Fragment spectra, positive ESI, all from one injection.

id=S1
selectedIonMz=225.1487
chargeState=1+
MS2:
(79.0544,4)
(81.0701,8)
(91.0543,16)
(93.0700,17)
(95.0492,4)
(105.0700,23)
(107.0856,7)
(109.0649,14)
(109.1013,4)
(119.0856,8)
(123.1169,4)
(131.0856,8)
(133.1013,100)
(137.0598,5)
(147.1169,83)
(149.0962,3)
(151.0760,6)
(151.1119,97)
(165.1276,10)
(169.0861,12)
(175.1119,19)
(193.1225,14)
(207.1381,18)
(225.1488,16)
Ion formula C13H21O3+; adduct and structure open. Retention 9.3 min.
Assigned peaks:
  81.0701: C6H9+ (loss of C7H12O3)
  91.0543: C7H7+ (loss of C6H14O3)
  93.0700: C7H9+ (loss of C6H12O3)
  95.0492: C6H7O+ (loss of C7H14O2)
  105.0700: C8H9+ (loss of C5H12O3)
  107.0856: C8H11+ (loss of C5H10O3)
  109.0649: C7H9O+ (loss of C6H12O2)
  109.1013: C8H13+ (loss of C5H8O3)
  119.0856: C9H11+ (loss of C4H10O3)
  123.1169: C9H15+ (loss of C4H6O3)
  131.0856: C10H11+ (loss of C3H10O3)
  137.0598: C8H9O2+ (loss of C5H12O)
  147.1169: C11H15+ (loss of C2H6O3)
  151.0760: C9H11O2+ (loss of C4H10O)
  151.1119: C10H15O+ (loss of C3H6O2)
  165.1276: C11H17O+ (loss of C2H4O2)
  169.0861: C9H13O3+ (loss of C4H8)
  175.1119: C12H15O+ (loss of CH6O2)
  193.1225: C12H17O2+ (loss of CH4O)
  207.1381: C13H19O2+ (loss of H2O)
  225.1488: C13H21O3+ (precursor)

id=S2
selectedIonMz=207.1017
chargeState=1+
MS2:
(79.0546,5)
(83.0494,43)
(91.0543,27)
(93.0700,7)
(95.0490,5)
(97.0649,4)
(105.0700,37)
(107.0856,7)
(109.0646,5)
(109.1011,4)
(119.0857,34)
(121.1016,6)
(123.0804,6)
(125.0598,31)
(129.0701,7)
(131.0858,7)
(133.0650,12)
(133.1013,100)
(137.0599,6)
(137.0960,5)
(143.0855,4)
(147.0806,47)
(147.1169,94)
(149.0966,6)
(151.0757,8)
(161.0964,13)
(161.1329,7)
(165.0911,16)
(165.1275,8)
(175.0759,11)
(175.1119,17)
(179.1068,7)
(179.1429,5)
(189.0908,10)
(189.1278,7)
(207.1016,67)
Ion formula C12H15O3+; adduct and structure open. Retention 9.3 min.
Assigned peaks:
  79.0546: C6H7+ (loss of C6H8O3)
  83.0494: C5H7O+ (loss of C7H8O2)
  91.0543: C7H7+ (loss of C5H8O3)
  93.0700: C7H9+ (loss of C5H6O3)
  95.0490: C6H7O+ (loss of C6H8O2)
  97.0649: C6H9O+ (loss of C6H6O2)
  105.0700: C8H9+ (loss of C4H6O3)
  107.0856: C8H11+ (loss of C4H4O3)
  109.0646: C7H9O+ (loss of C5H6O2)
  109.1011: C8H13+ (loss of C4H2O3)
  119.0857: C9H11+ (loss of C3H4O3)
  121.1016: C9H13+ (loss of C3H2O3)
  123.0804: C8H11O+ (loss of C4H4O2)
  125.0598: C7H9O2+ (loss of C5H6O)
  129.0701: C10H9+ (loss of C2H6O3)
  131.0858: C10H11+ (loss of C2H4O3)
  133.0650: C9H9O+ (loss of C3H6O2)
  137.0599: C8H9O2+ (loss of C4H6O)
  137.0960: C9H13O+ (loss of C3H2O2)
  143.0855: C11H11+ (loss of CH2O2 + H2O)
  147.0806: C10H11O+ (loss of C2H4O2)
  149.0966: C10H13O+ (loss of C2H2O2)
  151.0757: C9H11O2+ (loss of C3H4O)
  161.0964: C11H13O+ (loss of CH2O2)
  165.0911: C10H13O2+ (loss of C2H2O)
  175.0759: C11H11O2+ (loss of CH4O)
  179.1068: C11H15O2+ (loss of CO)
  189.0908: C12H13O2+ (loss of H2O)
  207.1016: C12H15O3+ (precursor)

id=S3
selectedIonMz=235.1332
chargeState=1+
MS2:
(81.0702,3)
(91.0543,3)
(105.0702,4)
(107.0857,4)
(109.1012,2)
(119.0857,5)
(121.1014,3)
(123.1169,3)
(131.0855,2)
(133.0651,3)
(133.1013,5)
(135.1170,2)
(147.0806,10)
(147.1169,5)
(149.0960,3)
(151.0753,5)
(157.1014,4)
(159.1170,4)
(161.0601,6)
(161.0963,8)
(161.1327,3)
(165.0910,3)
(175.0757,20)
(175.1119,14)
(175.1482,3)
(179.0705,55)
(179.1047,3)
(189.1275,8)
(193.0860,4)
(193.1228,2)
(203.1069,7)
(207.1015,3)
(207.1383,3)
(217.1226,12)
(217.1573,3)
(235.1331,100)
Ion formula C14H19O3+; adduct and structure open. Retention 9.3 min.
Assigned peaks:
  81.0702: C6H9+ (loss of C8H10O3)
  91.0543: C7H7+ (loss of C7H12O3)
  105.0702: C8H9+ (loss of C6H10O3)
  107.0857: C8H11+ (loss of C6H8O3)
  109.1012: C8H13+ (loss of C6H6O3)
  119.0857: C9H11+ (loss of C5H8O3)
  121.1014: C9H13+ (loss of C5H6O3)
  123.1169: C9H15+ (loss of C5H4O3)
  131.0855: C10H11+ (loss of C4H8O3)
  133.0651: C9H9O+ (loss of C5H10O2)
  135.1170: C10H15+ (loss of C4H4O3)
  147.0806: C10H11O+ (loss of C4H8O2)
  147.1169: C11H15+ (loss of C3H4O3)
  149.0960: C10H13O+ (loss of C4H6O2)
  151.0753: C9H11O2+ (loss of C5H8O)
  157.1014: C12H13+ (loss of C2H6O3)
  159.1170: C12H15+ (loss of C2H4O3)
  161.0601: C10H9O2+ (loss of C4H10O)
  161.0963: C11H13O+ (loss of C3H6O2)
  161.1327: C12H17+ (loss of C2H2O3)
  165.0910: C10H13O2+ (loss of C4H6O)
  175.0757: C11H11O2+ (loss of C3H8O)
  175.1119: C12H15O+ (loss of C2H4O2)
  179.0705: C10H11O3+ (loss of C4H8)
  189.1275: C13H17O+ (loss of CH2O2)
  193.0860: C11H13O3+ (loss of C3H6)
  193.1228: C12H17O2+ (loss of C2H2O)
  203.1069: C13H15O2+ (loss of CH4O)
  207.1015: C12H15O3+ (loss of C2H4)
  207.1383: C13H19O2+ (loss of CO)
  217.1226: C14H17O2+ (loss of H2O)
  235.1331: C14H19O3+ (precursor)

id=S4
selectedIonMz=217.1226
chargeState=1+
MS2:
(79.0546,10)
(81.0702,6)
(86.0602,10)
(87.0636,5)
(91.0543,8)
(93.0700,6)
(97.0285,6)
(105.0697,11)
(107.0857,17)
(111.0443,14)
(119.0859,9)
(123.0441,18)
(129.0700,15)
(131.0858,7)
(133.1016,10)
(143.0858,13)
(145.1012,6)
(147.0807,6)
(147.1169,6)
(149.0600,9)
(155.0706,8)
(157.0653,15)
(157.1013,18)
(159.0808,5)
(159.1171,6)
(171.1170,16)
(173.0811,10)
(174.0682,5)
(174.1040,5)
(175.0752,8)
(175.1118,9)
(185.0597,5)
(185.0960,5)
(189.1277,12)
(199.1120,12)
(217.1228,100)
Ion formula C14H17O2+; adduct and structure open. Retention 9.3 min.
Assigned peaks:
  79.0546: C6H7+ (loss of C8H10O2)
  81.0702: C6H9+ (loss of C8H8O2)
  91.0543: C7H7+ (loss of C7H10O2)
  93.0700: C7H9+ (loss of C7H8O2)
  97.0285: C5H5O2+ (loss of C9H12)
  105.0697: C8H9+ (loss of C6H8O2)
  107.0857: C8H11+ (loss of C6H6O2)
  111.0443: C6H7O2+ (loss of C8H10)
  119.0859: C9H11+ (loss of C5H6O2)
  123.0441: C7H7O2+ (loss of C7H10)
  129.0700: C10H9+ (loss of C4H8O2)
  131.0858: C10H11+ (loss of C4H6O2)
  143.0858: C11H11+ (loss of C3H6O2)
  147.0807: C10H11O+ (loss of C4H6O)
  147.1169: C11H15+ (loss of C3H2O2)
  149.0600: C9H9O2+ (loss of C5H8)
  157.0653: C11H9O+ (loss of C3H8O)
  157.1013: C12H13+ (loss of C2H4O2)
  159.0808: C11H11O+ (loss of C3H6O)
  159.1171: C12H15+ (loss of C2H2O2)
  171.1170: C13H15+ (loss of CH2O2)
  174.0682: C11H10O2+•
  174.1040: C12H14O+•
  175.0752: C11H11O2+ (loss of C3H6)
  175.1118: C12H15O+ (loss of C2H2O)
  185.0960: C13H13O+ (loss of CH4O)
  189.1277: C13H17O+ (loss of CO)
  199.1120: C14H15O+ (loss of H2O)
  217.1228: C14H17O2+ (precursor)

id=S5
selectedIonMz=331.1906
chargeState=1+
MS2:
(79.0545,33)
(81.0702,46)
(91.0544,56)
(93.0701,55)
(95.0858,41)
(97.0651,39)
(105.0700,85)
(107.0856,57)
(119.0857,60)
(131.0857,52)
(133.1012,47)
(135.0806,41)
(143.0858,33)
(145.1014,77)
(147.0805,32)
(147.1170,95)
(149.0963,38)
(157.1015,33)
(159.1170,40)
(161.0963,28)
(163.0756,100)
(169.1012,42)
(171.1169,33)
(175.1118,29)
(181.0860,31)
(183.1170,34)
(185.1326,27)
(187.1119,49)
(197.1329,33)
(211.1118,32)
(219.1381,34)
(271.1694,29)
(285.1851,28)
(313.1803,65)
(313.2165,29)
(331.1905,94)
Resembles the [M+H]+ spectrum of 7-ethenyl-1,4a,7-trimethyl-6-oxo-2,3,4,8,8a,9,10,10a-octahydrophenanthrene-1-carboxylic acid (C=CC1(C)CC2=C(CC1=O)C1(C)CCCC(C)(C(=O)O)C1CC2, m/z 317.2111); the precursor differs by +O -H2. Formula C20H26O4, [M+H]+. The formula is firmer than the structure. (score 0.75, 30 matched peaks). Retention 9.3 min.
Assigned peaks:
  79.0545: C6H7+
  81.0702: C6H9+
  91.0544: C7H7+
  93.0701: C7H9+
  95.0858: C7H11+
  105.0700: C8H9+
  107.0856: C8H11+
  119.0857: C9H11+
  131.0857: C10H11+
  135.0806: C9H11O+ (loss of C11H16O3)
  143.0858: C11H11+ (loss of C9H16O4)
  147.0805: C10H11O+ (loss of C10H16O3)
  147.1170: C11H15+ (loss of C9H12O4)
  149.0963: C10H13O+ (loss of C10H14O3)
  157.1015: C12H13+ (loss of C8H14O4)
  159.1170: C12H15+ (loss of C8H12O4)
  161.0963: C11H13O+ (loss of C9H14O3)
  163.0756: C10H11O2+ (loss of C10H16O2)
  171.1169: C13H15+ (loss of C7H12O4)
  175.1118: C12H15O+ (loss of C8H12O3)
  183.1170: C14H15+ (loss of C6H12O4)
  187.1119: C13H15O+ (loss of C7H12O3)
  197.1329: C15H17+ (loss of C5H10O4)
  211.1118: C15H15O+ (loss of C5H12O3)
  285.1851: C19H25O2+ (loss of CH2O2)
  313.1803: C20H25O3+ (loss of H2O)
  331.1905: C20H27O4+ (precursor)

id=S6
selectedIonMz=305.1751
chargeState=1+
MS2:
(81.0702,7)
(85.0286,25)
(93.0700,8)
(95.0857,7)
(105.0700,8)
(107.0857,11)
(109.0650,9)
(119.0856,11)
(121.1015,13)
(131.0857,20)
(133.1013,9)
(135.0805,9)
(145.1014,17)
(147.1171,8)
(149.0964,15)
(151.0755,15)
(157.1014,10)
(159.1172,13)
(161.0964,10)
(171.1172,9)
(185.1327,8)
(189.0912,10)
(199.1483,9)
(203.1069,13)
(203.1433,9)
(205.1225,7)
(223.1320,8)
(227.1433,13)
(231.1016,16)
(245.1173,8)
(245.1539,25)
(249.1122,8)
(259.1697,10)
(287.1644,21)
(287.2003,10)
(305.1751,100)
Ion formula C18H25O4+; adduct and structure open. Retention 9.3 min.
Assigned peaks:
  81.0702: C6H9+
  85.0286: C4H5O2+
  93.0700: C7H9+
  95.0857: C7H11+
  105.0700: C8H9+
  107.0857: C8H11+ (loss of C10H14O4)
  109.0650: C7H9O+ (loss of C11H16O3)
  119.0856: C9H11+ (loss of C9H14O4)
  121.1015: C9H13+ (loss of C9H12O4)
  131.0857: C10H11+ (loss of C8H14O4)
  135.0805: C9H11O+ (loss of C9H14O3)
  147.1171: C11H15+ (loss of C7H10O4)
  149.0964: C10H13O+ (loss of C8H12O3)
  151.0755: C9H11O2+ (loss of C9H14O2)
  157.1014: C12H13+ (loss of C6H12O4)
  159.1172: C12H15+ (loss of C6H10O4)
  161.0964: C11H13O+ (loss of C7H12O3)
  171.1172: C13H15+ (loss of C5H10O4)
  185.1327: C14H17+ (loss of C4H8O4)
  189.0912: C12H13O2+ (loss of C6H12O2)
  199.1483: C15H19+ (loss of C3H6O4)
  203.1069: C13H15O2+ (loss of C5H10O2)
  203.1433: C14H19O+ (loss of C4H6O3)
  205.1225: C13H17O2+ (loss of C5H8O2)
  227.1433: C16H19O+ (loss of C2H6O3)
  231.1016: C14H15O3+ (loss of C4H10O)
  245.1173: C15H17O3+ (loss of C3H8O)
  245.1539: C16H21O2+ (loss of C2H4O2)
  249.1122: C14H17O4+ (loss of C4H8)
  259.1697: C17H23O2+ (loss of CH2O2)
  287.1644: C18H23O3+ (loss of H2O)
  305.1751: C18H25O4+ (precursor)

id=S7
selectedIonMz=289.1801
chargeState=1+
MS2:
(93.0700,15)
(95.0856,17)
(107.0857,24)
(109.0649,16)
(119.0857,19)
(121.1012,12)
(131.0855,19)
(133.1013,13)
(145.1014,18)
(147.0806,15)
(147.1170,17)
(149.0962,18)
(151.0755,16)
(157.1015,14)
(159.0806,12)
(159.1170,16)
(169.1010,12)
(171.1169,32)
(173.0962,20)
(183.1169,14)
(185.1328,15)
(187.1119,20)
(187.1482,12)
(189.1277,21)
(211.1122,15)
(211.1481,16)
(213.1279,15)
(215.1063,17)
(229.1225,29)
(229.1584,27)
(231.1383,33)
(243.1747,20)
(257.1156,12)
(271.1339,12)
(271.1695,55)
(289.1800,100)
Ion formula C18H25O3+; adduct and structure open. Retention 9.3 min.
Assigned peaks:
  93.0700: C7H9+ (loss of C11H16O3)
  95.0856: C7H11+ (loss of C11H14O3)
  107.0857: C8H11+ (loss of C10H14O3)
  109.0649: C7H9O+ (loss of C11H16O2)
  119.0857: C9H11+ (loss of C9H14O3)
  121.1012: C9H13+ (loss of C9H12O3)
  131.0855: C10H11+ (loss of C8H14O3)
  147.0806: C10H11O+ (loss of C8H14O2)
  147.1170: C11H15+ (loss of C7H10O3)
  149.0962: C10H13O+ (loss of C8H12O2)
  151.0755: C9H11O2+ (loss of C9H14O)
  157.1015: C12H13+ (loss of C6H12O3)
  159.0806: C11H11O+ (loss of C7H14O2)
  159.1170: C12H15+ (loss of C6H10O3)
  169.1010: C13H13+ (loss of C5H12O3)
  171.1169: C13H15+ (loss of C5H10O3)
  173.0962: C12H13O+ (loss of C6H12O2)
  183.1169: C14H15+ (loss of C4H10O3)
  185.1328: C14H17+ (loss of C4H8O3)
  187.1119: C13H15O+ (loss of C5H10O2)
  187.1482: C14H19+ (loss of C4H6O3)
  189.1277: C13H17O+ (loss of C5H8O2)
  211.1122: C15H15O+ (loss of C3H10O2)
  211.1481: C16H19+ (loss of C2H6O3)
  213.1279: C15H17O+ (loss of C3H8O2)
  215.1063: C14H15O2+ (loss of C4H10O)
  229.1225: C15H17O2+ (loss of C3H8O)
  229.1584: C16H21O+ (loss of C2H4O2)
  231.1383: C15H19O2+ (loss of C3H6O)
  243.1747: C17H23O+ (loss of CH2O2)
  271.1695: C18H23O2+ (loss of H2O)
  289.1800: C18H25O3+ (precursor)

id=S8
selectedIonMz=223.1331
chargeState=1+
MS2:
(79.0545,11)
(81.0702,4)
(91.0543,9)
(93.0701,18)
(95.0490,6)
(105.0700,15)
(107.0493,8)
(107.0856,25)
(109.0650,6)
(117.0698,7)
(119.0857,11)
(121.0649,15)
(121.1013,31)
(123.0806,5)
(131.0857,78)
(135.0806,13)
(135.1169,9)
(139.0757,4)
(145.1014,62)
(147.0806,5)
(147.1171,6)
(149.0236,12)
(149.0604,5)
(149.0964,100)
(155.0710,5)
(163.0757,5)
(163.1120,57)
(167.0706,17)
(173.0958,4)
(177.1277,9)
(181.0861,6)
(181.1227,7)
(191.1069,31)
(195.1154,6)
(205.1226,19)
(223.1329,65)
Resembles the [M+H]+ spectrum of Methyl jasmonate (CCC=CCC1C(=O)CCC1CC(=O)OC, m/z 225.1485); the precursor differs by -H2. That gives C13H18O3 ([M+H]+). Probably two fewer hydrogens (one more ring or double bond); the site is not known. The formula is firmer than the structure. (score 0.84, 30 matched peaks). Retention 9.3 min.
Assigned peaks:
  79.0545: C6H7+ (loss of C7H12O3)
  81.0702: C6H9+ (loss of C7H10O3)
  91.0543: C7H7+ (loss of C6H12O3)
  93.0701: C7H9+ (loss of C6H10O3)
  95.0490: C6H7O+ (loss of C7H12O2)
  105.0700: C8H9+ (loss of C5H10O3)
  107.0493: C7H7O+ (loss of C6H12O2)
  107.0856: C8H11+ (loss of C5H8O3)
  109.0650: C7H9O+ (loss of C6H10O2)
  117.0698: C9H9+ (loss of C4H10O3)
  119.0857: C9H11+ (loss of C4H8O3)
  121.0649: C8H9O+ (loss of C5H10O2)
  121.1013: C9H13+ (loss of C4H6O3)
  123.0806: C8H11O+ (loss of C5H8O2)
  131.0857: C10H11+ (loss of C3H8O3)
  147.0806: C10H11O+ (loss of C3H8O2)
  147.1171: C11H15+ (loss of C2H4O3)
  149.0604: C9H9O2+ (loss of C4H10O)
  149.0964: C10H13O+ (loss of C3H6O2)
  163.0757: C10H11O2+ (loss of C3H8O)
  163.1120: C11H15O+ (loss of C2H4O2)
  167.0706: C9H11O3+ (loss of C4H8)
  173.0958: C12H13O+ (loss of CH6O2)
  191.1069: C12H15O2+ (loss of CH4O)
  205.1226: C13H17O2+ (loss of H2O)
  223.1329: C13H19O3+ (precursor)

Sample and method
Source given for the study: Ocean Environmental Samples
Instrument: Q Exactive
Setting: ocean, CCE P2107 cruise
Method: Q Exactive
Dataset: 220420 CCEP2107JA EnvMetabOrbi
Tags: Ocean
Repository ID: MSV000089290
